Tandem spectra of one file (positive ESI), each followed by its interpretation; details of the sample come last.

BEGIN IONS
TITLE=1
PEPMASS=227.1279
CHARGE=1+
213.1123 18 C11H17O4+
209.1532 41
195.1017 72 C11H15O3+
177.1638 23
177.0911 36 C11H13O2+
173.1326 32
167.1068 100 C10H15O2+
163.0754 17 C10H11O2+
151.1118 32 C10H15O+
149.0962 73 C10H13O+
139.1118 17 C9H15O+
135.0805 28 C9H11O+
133.1012 43 C10H13+
131.0856 26 C10H11+
121.1012 65 C9H13+
121.0648 18 C8H9O+
111.0441 19 C6H7O2+
107.0856 42 C8H11+
95.0856 31 C7H11+
93.0699 26 C7H9+
83.0493 26 C5H7O+
81.0701 26 C6H9+
END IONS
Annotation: Ion C12H19O4+, likely [M+H]+ of C12H18O4; structure open. It comes off at 8.3 min.

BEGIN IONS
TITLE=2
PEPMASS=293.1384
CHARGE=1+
293.1395 30 C16H21O5+ (precursor)
279.1231 8 C15H19O5+
275.1283 23 C16H19O4+
261.1123 100 C15H17O4+
243.1017 90 C15H15O3+
233.1174 65 C14H17O3+
225.0913 13 C15H13O2+
219.1017 21 C13H15O3+
215.1069 77 C14H15O2+
205.1222 13 C13H17O2+
201.0911 23 C13H13O2+
193.0497 18 C10H9O4+
187.1118 20 C13H15O+
181.0497 10 C9H9O4+
173.0963 14 C12H13O+
167.0705 8 C9H11O3+
165.0547 16 C9H9O3+
159.1169 16 C12H15+
149.0598 17 C9H9O2+
141.0547 39 C7H9O3+
97.0649 21 C6H9O+
83.0493 11 C5H7O+
END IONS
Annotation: Composition C16H21O5+; not identified further. It comes off at 8.3 min.

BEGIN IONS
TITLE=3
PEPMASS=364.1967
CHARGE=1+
347.1843 6
301.1277 12 C14H21O7+
283.1176 20 C14H19O6+
227.1269 5
213.1122 77 C11H17O4+
199.0965 22 C10H15O4+
195.1016 17 C11H15O3+
181.0859 100 C10H13O3+
163.0754 24 C10H11O2+
153.0911 22 C9H13O2+
139.0754 7 C8H11O2+
135.0805 32 C9H11O+
121.0648 9 C8H9O+
119.0857 4 C9H11+
117.0698 5 C9H9+
107.0855 4 C8H11+
93.0699 7 C7H9+
END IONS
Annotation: Ion C16H30NO8+, likely [M+NH4]+ of C16H26O8; structure open. It comes off at 8.3 min.

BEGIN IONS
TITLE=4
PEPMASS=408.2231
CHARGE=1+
391.2199 4
373.2022 5
305.1597 8 C14H25O7+
273.1332 9 C13H21O6+
219.1226 12 C10H19O5+
205.1071 14 C9H17O5+
201.1119 10 C10H17O4+
191.0914 4 C8H15O5+
187.0965 17 C9H15O4+
173.0811 15 C8H13O4+
169.0861 29 C9H13O3+
155.0704 38 C8H11O3+
133.0860 5 C6H13O3+
119.0704 30 C5H11O3+
115.0754 28 C6H11O2+
105.0546 7 C4H9O3+
101.0598 81 C5H9O2+
87.0442 52 C4H7O2+
83.0493 100 C5H7O+
END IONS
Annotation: Ion C18H34NO9+, likely [M+NH4]+ of C18H30O9; structure open. It comes off at 8.4 min.

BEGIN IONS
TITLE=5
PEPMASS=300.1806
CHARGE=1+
300.1790 6 C15H26NO5+ (precursor)
283.1537 29 C15H23O5+
269.1384 11 C14H21O5+
251.1281 45 C14H19O4+
237.1487 51 C14H21O3+
233.1175 21 C14H17O3+
223.1327 5 C13H19O3+
207.1381 18 C13H19O2+
205.1225 100 C13H17O2+
191.1068 12 C12H15O2+
189.1275 24 C13H17O+
187.1119 19 C13H15O+
181.0861 7 C10H13O3+
177.1275 18 C12H17O+
165.0912 13 C10H13O2+
163.1119 8 C11H15O+
161.1326 14 C12H17+
159.1170 35 C12H15+
149.0962 7 C10H13O+
147.1170 7 C11H15+
119.0857 9 C9H11+
93.0699 6 C7H9+
END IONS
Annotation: Ion C15H26NO5+, likely [M+NH4]+ of C15H22O5; structure open. It comes off at 8.4 min.

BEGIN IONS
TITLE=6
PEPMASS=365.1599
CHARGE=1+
365.1581 20 C19H25O7+ (precursor)
347.1859 26
333.1334 22 C18H21O6+
315.1594 16
305.1389 100 C17H21O5+
287.1643 17 C18H23O3+
273.1482 15 C17H21O3+
273.1123 53 C16H17O4+
245.1173 62 C15H17O3+
241.0863 26
231.1015 37 C14H15O3+
213.0912 66 C14H13O2+
203.1068 17 C13H15O2+
199.0754 28 C13H11O2+
185.0963 41 C13H13O+
171.1168 15 C13H15+
171.0806 42 C12H11O+
157.1012 18 C12H13+
143.0856 20 C11H11+
125.0962 34 C8H13O+
107.0856 32 C8H11+
93.0699 15 C7H9+
END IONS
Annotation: Composition C19H25O7+; not identified further. It comes off at 8.5 min.

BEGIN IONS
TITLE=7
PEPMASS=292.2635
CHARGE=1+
292.2635 100 C19H34NO+ (precursor)
247.2057 5 C17H27O+
233.1902 2 C16H25O+
191.1432 1 C13H19O+
180.1383 15 C11H18NO+
135.0804 7 C9H11O+
113.1325 1 C8H17+
END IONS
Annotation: Ion C19H34NO+, likely [M+H]+ of C19H33NO; structure open. It comes off at 8.5 min.

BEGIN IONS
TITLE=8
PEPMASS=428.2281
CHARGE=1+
393.1916 76 C21H29O7+
379.1758 51 C20H27O7+
361.1648 60 C20H25O6+
343.1545 28 C20H23O5+
333.1703 32 C19H25O5+
329.1389 32 C19H21O5+
315.1595 56 C19H23O4+
301.1439 37 C18H21O4+
287.1647 24 C18H23O3+
283.1331 48 C18H19O3+
273.1490 23
255.1382 36
245.1174 74
227.1071 100 C15H15O2+
217.1224 33 C14H17O2+
199.1119 62 C14H15O+
181.1014 30 C14H13+
171.1169 47 C13H15+
169.1008 26 C13H13+
145.1012 23 C11H13+
119.0856 33 C9H11+
99.0441 32 C5H7O2+
END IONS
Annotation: Ion C21H34NO8+, likely [M+NH4]+ of C21H30O8; structure open. It comes off at 8.5 min.

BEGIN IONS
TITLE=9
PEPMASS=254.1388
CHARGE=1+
237.1123 31 C13H17O4+
223.0966 4 C12H15O4+
205.0860 86 C12H13O3+
177.0911 100 C11H13O2+
173.0599 88 C11H9O2+
163.0755 16 C10H11O2+
145.0649 78 C10H9O+
119.0856 7 C9H11+
117.0699 20 C9H9+
END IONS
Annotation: Composition C13H20NO4+; not identified further. It comes off at 8.5 min.

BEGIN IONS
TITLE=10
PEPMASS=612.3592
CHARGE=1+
391.2335 4 C19H35O8+
357.1915 9
133.0860 23 C6H13O3+
99.0805 4 C6H11O+
99.0441 100 C5H7O2+
89.0598 26 C4H9O2+
81.0701 6 C6H9+
END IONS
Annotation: Ion C28H54NO13+, likely [M+NH4]+ of C28H50O13; structure open. It comes off at 8.5 min.

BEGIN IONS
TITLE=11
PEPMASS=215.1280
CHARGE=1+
201.1121 9 C10H17O4+
183.1016 30 C10H15O3+
169.0861 6 C9H13O3+
165.0911 7 C10H13O2+
155.1067 65 C9H15O2+
151.0754 100 C9H11O2+
141.0910 17 C8H13O2+
133.0648 7 C9H9O+
123.0804 99 C8H11O+
109.0648 5 C7H9O+
107.0855 4 C8H11+
105.0699 11 C8H9+
95.0855 70 C7H11+
81.0700 25 C6H9+
END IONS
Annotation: Composition C11H19O4+; not identified further. It comes off at 8.6 min.

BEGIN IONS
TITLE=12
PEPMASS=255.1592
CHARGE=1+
255.1595 9 C14H23O4+ (precursor)
205.1225 4 C13H17O2+
195.1380 100 C12H19O2+
191.1433 4 C13H19O+
177.1274 4 C12H17O+
167.1431 9 C11H19O+
151.1482 11 C11H19+
149.1326 14 C11H17+
139.0754 14 C8H11O2+
137.0961 7 C9H13O+
135.0805 6 C9H11O+
125.0962 5 C8H13O+
111.0805 4 C7H11O+
109.1012 19 C8H13+
107.0856 4 C8H11+
95.0856 6 C7H11+
END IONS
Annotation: Composition C14H23O4+; not identified further. It comes off at 8.6 min.

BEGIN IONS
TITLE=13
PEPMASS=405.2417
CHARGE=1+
387.2312 43 C19H35N2O4S+
275.1790 53 C13H27N2O2S+
261.1270 19 C11H21N2O3S+
198.1490 100 C11H20NO2+
149.0745 42 C5H13N2OS+
132.0479 13 C5H10NOS+
131.0637 7 C5H11N2S+
128.1434 6 C8H18N+
114.0372 6 C5H8NS+
102.0373 7 C4H8NS+
99.1169 8 C7H15+
END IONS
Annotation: Ion C19H37N2O5S+, likely [M+H]+ of C19H36N2O5S; structure open. It comes off at 8.6 min.
Chance of each structure for C19H36N2O5S [M+H]+: CCCC(CCC)C(=O)SCCNC(=O)CCNC(=O)C(O)C(C)(C)CO (in silico) 5%; CCCCCCCC(=O)N(CCC(=O)NCCS)C(=O)C(O)C(C)(C)CO 4%; CCCCCCCC(=O)SCCNC(=O)CCNC(=O)C(O)C(C)(C)CO (in silico) 3%; other 88%

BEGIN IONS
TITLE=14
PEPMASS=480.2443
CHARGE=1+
377.1802 5 C17H29O9+
291.1440 22 C13H23O7+
259.1177 30 C12H19O6+
241.1069 9 C12H17O5+
205.1072 22 C9H17O5+
191.0916 7 C8H15O5+
187.0967 8 C9H15O4+
173.0810 28 C8H13O4+
155.0704 100 C8H11O3+
119.0704 27 C5H11O3+
101.0598 23 C5H9O2+
87.0442 56 C4H7O2+
END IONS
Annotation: Ion C21H38NO11+, likely [M+NH4]+ of C21H34O11; structure open. Class: Carboxylic acids and derivatives. It comes off at 8.7 min.
Chance of each structure for C21H34O11 [M+NH4]+: COC(=O)CC(C)OC(=O)CC(C)OC(=O)CC(C)OC(=O)CC(C)OC(=O)CC(C)O (in silico) 18%; other 82%

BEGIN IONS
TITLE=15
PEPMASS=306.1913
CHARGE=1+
275.1491 88 C13H23O6+
243.1217 14
239.1279 30 C13H19O4+
225.1123 100 C12H17O4+
213.1486 45 C12H21O3+
211.1324 11 C12H19O3+
211.0965 12 C11H15O4+
207.1017 26 C12H15O3+
197.1173 18 C11H17O3+
193.0860 84 C11H13O3+
181.1225 9 C11H17O2+
179.1068 11 C11H15O2+
175.0755 27 C11H11O2+
165.0912 36 C10H13O2+
149.0962 11 C10H13O+
147.0805 46 C10H11O+
137.0961 16 C9H13O+
131.0857 7 C10H11+
121.1012 12 C9H13+
119.0856 17 C9H11+
107.0856 8 C8H11+
105.0699 6 C8H9+
END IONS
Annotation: Composition C14H28NO6+; not identified further. It comes off at 8.7 min.

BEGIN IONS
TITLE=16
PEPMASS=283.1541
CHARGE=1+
251.1277 37 C14H19O4+
223.1328 100 C13H19O3+
167.0702 15 C9H11O3+
125.0596 10 C7H9O2+
123.0440 8 C7H7O2+
END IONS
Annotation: Composition C15H23O5+; not identified further. It comes off at 8.7 min.

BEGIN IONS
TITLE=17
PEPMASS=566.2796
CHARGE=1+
377.1812 5 C17H29O9+
359.1696 9 C17H27O8+
291.1437 4 C13H23O7+
277.1274 5 C12H21O7+
273.1328 12 C13H21O6+
259.1172 16 C12H19O6+
255.1218 7
241.1062 7 C12H17O5+
191.0915 11 C8H15O5+
187.0967 8 C9H15O4+
173.0811 23 C8H13O4+
169.0860 31 C9H13O3+
155.0703 100 C8H11O3+
105.0546 9 C4H9O3+
101.0597 22 C5H9O2+
87.0441 45 C4H7O2+
83.0493 75 C5H7O+
END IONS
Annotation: Ion C25H44NO13+, likely [M+NH4]+ of C25H40O13; structure open. It comes off at 8.7 min.

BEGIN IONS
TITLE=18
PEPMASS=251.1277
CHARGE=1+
251.1261 8 C14H19O4+ (precursor)
233.1537 10
223.1329 100 C13H19O3+
219.1379 22
191.1429 23
191.1065 8 C12H15O2+
177.1265 5 C12H17O+
177.0910 36 C11H13O2+
173.1325 8 C13H17+
167.0703 43 C9H11O3+
163.1481 6 C12H19+
159.1169 7 C12H15+
149.0962 6 C10H13O+
149.0598 7 C9H9O2+
145.1011 6 C11H13+
135.0805 5 C9H11O+
125.0597 18 C7H9O2+
123.0440 15 C7H7O2+
121.1012 10 C9H13+
121.0648 8 C8H9O+
119.0856 5 C9H11+
107.0855 6 C8H11+
END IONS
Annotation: Composition C14H19O4+; not identified further. May be an in-source fragment of scan 16. It comes off at 8.7 min.

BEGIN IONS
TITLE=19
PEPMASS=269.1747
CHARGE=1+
233.1537 7 C15H21O2+
219.1380 12 C14H19O2+
201.1273 6 C14H17O+
183.1168 6 C14H15+
173.1326 6 C13H17+
159.1169 17 C12H15+
157.1013 5 C12H13+
143.0704 6 C7H11O3+
133.1012 4 C10H13+
121.1012 15 C9H13+
119.0855 8 C9H11+
111.0441 100 C6H7O2+
83.0493 8 C5H7O+
END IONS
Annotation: Ion C15H25O4+, likely [M+H]+ of C15H24O4; structure open. It comes off at 8.8 min.

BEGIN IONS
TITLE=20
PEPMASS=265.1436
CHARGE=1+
265.1438 100 C15H21O4+ (precursor)
247.1331 43 C15H19O3+
233.1536 42
221.1172 25 C13H17O3+
219.1382 39 C14H19O2+
205.1223 60 C13H17O2+
205.0859 30 C12H13O3+
189.0910 37 C12H13O2+
188.0833 31 C12H12O2+•
177.1639 36 C13H21+
173.0599 25
161.0963 32 C11H13O+
159.1170 33 C12H15+
137.0598 99 C8H9O2+
127.0753 30 C7H11O2+
123.0804 35 C8H11O+
121.1012 36 C9H13+
109.0649 32 C7H9O+
107.0856 29 C8H11+
95.0855 51 C7H11+
93.0699 31 C7H9+
81.0701 52 C6H9+
END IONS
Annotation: Composition C15H21O4+; not identified further. It comes off at 8.9 min.

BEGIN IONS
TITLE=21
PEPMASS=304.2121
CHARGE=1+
287.1864 8 C15H27O5+
286.2529 6
255.1589 22 C14H23O4+
255.1228 5
237.1485 49 C14H21O3+
223.1323 6 C13H19O3+
219.1379 9 C14H19O2+
209.1536 100 C13H21O2+
205.1223 57 C13H17O2+
195.1379 7 C12H19O2+
181.1222 13
177.1274 71 C12H17O+
159.1169 22 C12H15+
149.1326 22 C11H17+
135.1168 15 C10H15+
133.1012 7 C10H13+
121.1012 5 C9H13+
107.0855 6 C8H11+
95.0855 13 C7H11+
93.0699 14 C7H9+
85.0649 9 C5H9O+
81.0700 13 C6H9+
END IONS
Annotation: Composition C15H30NO5+; not identified further. It comes off at 8.9 min.

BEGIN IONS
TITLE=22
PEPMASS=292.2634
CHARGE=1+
292.2639 49 C19H34NO+ (precursor)
247.2056 100 C17H27O+
191.1429 11 C13H19O+
177.1273 27 C12H17O+
163.1117 19 C11H15O+
149.0961 8 C10H13O+
135.0804 5 C9H11O+
95.0855 5 C7H11+
END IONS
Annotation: Composition C19H34NO+; not identified further. Class: Benzene and substituted derivatives. It comes off at 8.9 min.

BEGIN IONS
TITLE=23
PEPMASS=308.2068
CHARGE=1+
157.1225 14 C9H17O2+
135.0652 10 C5H11O4+
125.0962 31 C8H13O+
117.0546 100 C5H9O3+
105.0336 11 C7H5O+
103.0390 6 C4H7O3+
97.1012 19 C7H13+
83.0857 4 C6H11+
END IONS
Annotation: Ion C14H30NO6+, likely [M+NH4]+ of C14H26O6; structure open. It comes off at 9.1 min.

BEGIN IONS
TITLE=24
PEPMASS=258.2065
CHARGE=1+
226.1802 100 C13H24NO2+
208.1696 13 C13H22NO+
198.1852 4 C12H24NO+
181.1587 10 C12H21O+
180.1747 26 C12H22N+
173.1326 9 C13H17+
163.1482 22 C12H19+
121.1012 7 C9H13+
107.0855 8 C8H11+
97.1012 5 C7H13+
95.0855 9 C7H11+
83.0857 7 C6H11+
81.0701 10 C6H9+
END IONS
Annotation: Composition C14H28NO3+; not identified further. It comes off at 9.2 min.

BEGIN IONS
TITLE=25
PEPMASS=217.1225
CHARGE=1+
217.1228 38 C14H17O2+ (precursor)
203.1278 40
185.1172 15
171.1017 76
167.1433 5
167.1068 34 C10H15O2+
161.0598 88 C10H9O2+
157.1224 68
153.0911 37 C9H13O2+
149.1327 8
139.1118 68
135.0805 93 C9H11O+
125.0961 93 C8H13O+
117.0699 8 C9H9+
107.0855 100 C8H11+
97.1012 99 C7H13+
93.0699 64 C7H9+
91.0542 12 C7H7+
83.0857 50 C6H11+
81.0701 9 C6H9+
79.0545 12 C6H7+
75.0444 9 C3H7O2+
END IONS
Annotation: Composition C14H17O2+; not identified further. It comes off at 9.2 min.

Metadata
Source given for the study: environmental samples
Mass spectrometer: Q Exactive
Study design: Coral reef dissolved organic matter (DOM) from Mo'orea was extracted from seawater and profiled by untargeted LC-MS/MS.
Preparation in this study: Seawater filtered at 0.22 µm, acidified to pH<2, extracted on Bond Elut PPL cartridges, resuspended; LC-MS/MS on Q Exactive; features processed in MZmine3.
Setting: coral reef, Mo'orea
Method: Q Exactive LC-MS/MS, PPL extract
Material: seawater DOM (PPL extract)
Project: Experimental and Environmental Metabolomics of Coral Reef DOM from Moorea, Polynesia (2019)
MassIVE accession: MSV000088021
